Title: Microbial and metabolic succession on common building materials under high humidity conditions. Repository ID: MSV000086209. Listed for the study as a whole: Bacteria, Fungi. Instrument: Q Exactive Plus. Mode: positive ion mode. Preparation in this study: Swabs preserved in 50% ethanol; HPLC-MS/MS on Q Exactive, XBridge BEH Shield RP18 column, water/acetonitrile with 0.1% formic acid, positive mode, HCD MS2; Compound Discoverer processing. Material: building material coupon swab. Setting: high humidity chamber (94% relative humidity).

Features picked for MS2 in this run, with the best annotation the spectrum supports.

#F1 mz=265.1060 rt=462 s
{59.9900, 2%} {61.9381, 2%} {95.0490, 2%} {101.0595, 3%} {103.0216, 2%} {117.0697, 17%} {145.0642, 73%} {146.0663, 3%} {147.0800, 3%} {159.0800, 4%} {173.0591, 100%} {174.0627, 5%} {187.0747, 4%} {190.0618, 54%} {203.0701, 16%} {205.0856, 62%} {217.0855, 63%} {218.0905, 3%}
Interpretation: Composition C14H17O5+; not identified further. Estimated probability 1.00.
Assigned peaks: 117.0697 C9H9+ | 145.0642 C10H9O+ | 159.0800 C11H11O+ | 173.0591 C11H9O2+ (loss of C3H8O3) | 187.0747 C12H11O2+ (loss of C2H6O3) | 190.0618 C11H10O3+• | 203.0701 C12H11O3+ (loss of C2H6O2) | 205.0856 C12H13O3+ (loss of C2H4O2) | 217.0855 C13H13O3+ (loss of CH4O2)

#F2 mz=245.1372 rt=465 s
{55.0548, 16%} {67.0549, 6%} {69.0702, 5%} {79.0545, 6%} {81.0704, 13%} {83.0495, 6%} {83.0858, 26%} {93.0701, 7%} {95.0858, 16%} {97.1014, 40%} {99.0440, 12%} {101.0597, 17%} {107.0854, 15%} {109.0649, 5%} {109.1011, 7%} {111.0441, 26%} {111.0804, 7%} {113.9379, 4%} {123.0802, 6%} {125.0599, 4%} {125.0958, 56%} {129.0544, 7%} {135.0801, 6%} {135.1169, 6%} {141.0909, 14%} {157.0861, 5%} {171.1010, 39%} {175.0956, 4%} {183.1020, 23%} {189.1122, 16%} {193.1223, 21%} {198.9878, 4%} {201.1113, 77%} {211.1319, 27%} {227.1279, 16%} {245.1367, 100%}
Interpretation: Tentative composition C12H21O5+. Estimated probability 0.76.
Assigned peaks: 55.0548 C4H7+ | 67.0549 C5H7+ | 69.0702 C5H9+ | 79.0545 C6H7+ | 81.0704 C6H9+ | 83.0495 C5H7O+ | 83.0858 C6H11+ | 93.0701 C7H9+ | 95.0858 C7H11+ | 97.1014 C7H13+ | 99.0440 C5H7O2+ | 101.0597 C5H9O2+ | 107.0854 C8H11+ | 109.0649 C7H9O+ | 109.1011 C8H13+ | 111.0441 C6H7O2+ | 111.0804 C7H11O+ | 123.0802 C8H11O+ | 125.0599 C7H9O2+ | 125.0958 C8H13O+ | 129.0544 C6H9O3+ | 135.0801 C9H11O+ | 135.1169 C10H15+ | 141.0909 C8H13O2+ | 157.0861 C8H13O3+ (loss of C4H8O2) | 171.1010 C9H15O3+ (loss of C3H6O2) | 175.0956 C8H15O4+ (loss of C4H6O) | 183.1020 C10H15O3+ (loss of C2H6O2) | 189.1122 C9H17O4+ (loss of C3H4O) | 201.1113 C10H17O4+ (loss of C2H4O) | 227.1279 C12H19O4+ (loss of H2O) | 245.1367 precursor

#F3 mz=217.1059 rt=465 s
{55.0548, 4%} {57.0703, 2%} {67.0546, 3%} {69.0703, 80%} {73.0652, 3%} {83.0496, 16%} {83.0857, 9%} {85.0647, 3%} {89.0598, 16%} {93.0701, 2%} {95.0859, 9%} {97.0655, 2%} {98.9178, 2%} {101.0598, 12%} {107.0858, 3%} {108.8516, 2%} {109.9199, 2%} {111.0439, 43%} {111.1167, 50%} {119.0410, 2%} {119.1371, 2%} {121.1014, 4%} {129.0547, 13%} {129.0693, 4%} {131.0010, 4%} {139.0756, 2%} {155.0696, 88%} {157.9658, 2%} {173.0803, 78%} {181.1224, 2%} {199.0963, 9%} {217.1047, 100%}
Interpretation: No annotation.

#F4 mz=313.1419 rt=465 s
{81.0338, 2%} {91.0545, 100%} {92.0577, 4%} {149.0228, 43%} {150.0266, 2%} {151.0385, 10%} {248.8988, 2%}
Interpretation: Benzyl butyl phthalate, CCCCOC(=O)c1ccccc1C(=O)OCc1ccccc1 or a close isomer (C19H20O4, [M+H]+). Likely class: Benzene and substituted derivatives. Estimated probability 0.97.
Possible structures for C19H20O4 [M+H]+ (probability): 0.48 Benzyl butyl phthalate, CCCCOC(=O)c1ccccc1C(=O)OCc1ccccc1 | 0.52 none of these
Assigned peaks: 91.0545 C7H7+ | 149.0228 C8H5O3+ | 151.0385 C8H7O3+

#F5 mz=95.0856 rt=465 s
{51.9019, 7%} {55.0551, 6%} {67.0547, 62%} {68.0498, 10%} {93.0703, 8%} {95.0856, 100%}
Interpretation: Composition C7H11+; not identified further. Estimated probability 0.99.
Assigned peaks: 55.0551 C4H7+ (loss of C3H4) | 67.0547 C5H7+ (loss of C2H4) | 95.0856 precursor

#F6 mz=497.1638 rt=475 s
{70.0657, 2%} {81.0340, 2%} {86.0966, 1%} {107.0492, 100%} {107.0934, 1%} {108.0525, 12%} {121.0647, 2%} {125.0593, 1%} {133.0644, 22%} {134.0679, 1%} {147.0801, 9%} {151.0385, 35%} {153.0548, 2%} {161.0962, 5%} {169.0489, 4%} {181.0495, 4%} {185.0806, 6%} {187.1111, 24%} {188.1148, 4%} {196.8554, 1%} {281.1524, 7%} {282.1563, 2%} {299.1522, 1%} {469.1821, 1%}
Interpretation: Ion C23H29O12+, likely [M+H]+ of C23H28O12; structure open. Likely class: Tannins. Estimated probability 0.99.
Possible structures for C23H28O12 [M+H]+ (probability): 0.13 COc1cc(C(=O)OCC2OC(Oc3cc(OC)c(OC)c(OC)c3)C(O)C(O)C2O)ccc1O | 0.87 none of these
Assigned peaks: 107.0492 C7H7O+ | 133.0644 C9H9O+ | 147.0801 C10H11O+ | 151.0385 C8H7O3+ | 161.0962 C11H13O+ | 181.0495 C9H9O4+ | 185.0806 C9H13O4+ | 187.1111 C13H15O+ | 281.1524 C19H21O2+

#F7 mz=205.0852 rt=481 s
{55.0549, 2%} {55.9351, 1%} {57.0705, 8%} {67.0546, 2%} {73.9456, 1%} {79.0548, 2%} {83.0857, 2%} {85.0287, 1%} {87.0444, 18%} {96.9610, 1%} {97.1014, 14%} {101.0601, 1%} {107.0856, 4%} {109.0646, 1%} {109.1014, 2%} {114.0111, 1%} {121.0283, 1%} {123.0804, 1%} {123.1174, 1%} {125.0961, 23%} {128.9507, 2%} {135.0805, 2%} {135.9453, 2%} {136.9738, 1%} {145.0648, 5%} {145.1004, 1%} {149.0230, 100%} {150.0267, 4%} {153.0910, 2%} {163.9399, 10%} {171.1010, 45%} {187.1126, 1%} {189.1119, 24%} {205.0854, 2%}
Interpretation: Composition C12H13O3+; not identified further. May be an in-source fragment. Estimated probability 0.99.
Assigned peaks: 57.0705 C4H9+ | 87.0444 C4H7O2+ | 107.0856 C8H11+ (loss of C4H2O3) | 145.0648 C10H9O+ (loss of C2H4O2) | 149.0230 C8H5O3+ (loss of C4H8) | 205.0854 precursor

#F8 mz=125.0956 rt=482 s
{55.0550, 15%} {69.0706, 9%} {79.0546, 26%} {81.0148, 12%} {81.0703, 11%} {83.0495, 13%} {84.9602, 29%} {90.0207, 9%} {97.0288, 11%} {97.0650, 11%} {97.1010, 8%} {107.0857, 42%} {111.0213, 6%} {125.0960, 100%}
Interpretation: Composition C8H13O+; not identified further. May be an in-source fragment. Estimated probability 0.99.
Assigned peaks: 55.0550 C4H7+ (loss of C4H6O) | 69.0706 C5H9+ (loss of C3H4O) | 79.0546 C6H7+ (loss of C2H6O) | 81.0703 C6H9+ (loss of C2H4O) | 83.0495 C5H7O+ (loss of C3H6) | 97.0650 C6H9O+ (loss of C2H4) | 97.1010 C7H13+ (loss of CO) | 107.0857 C8H11+ (loss of H2O) | 125.0960 precursor
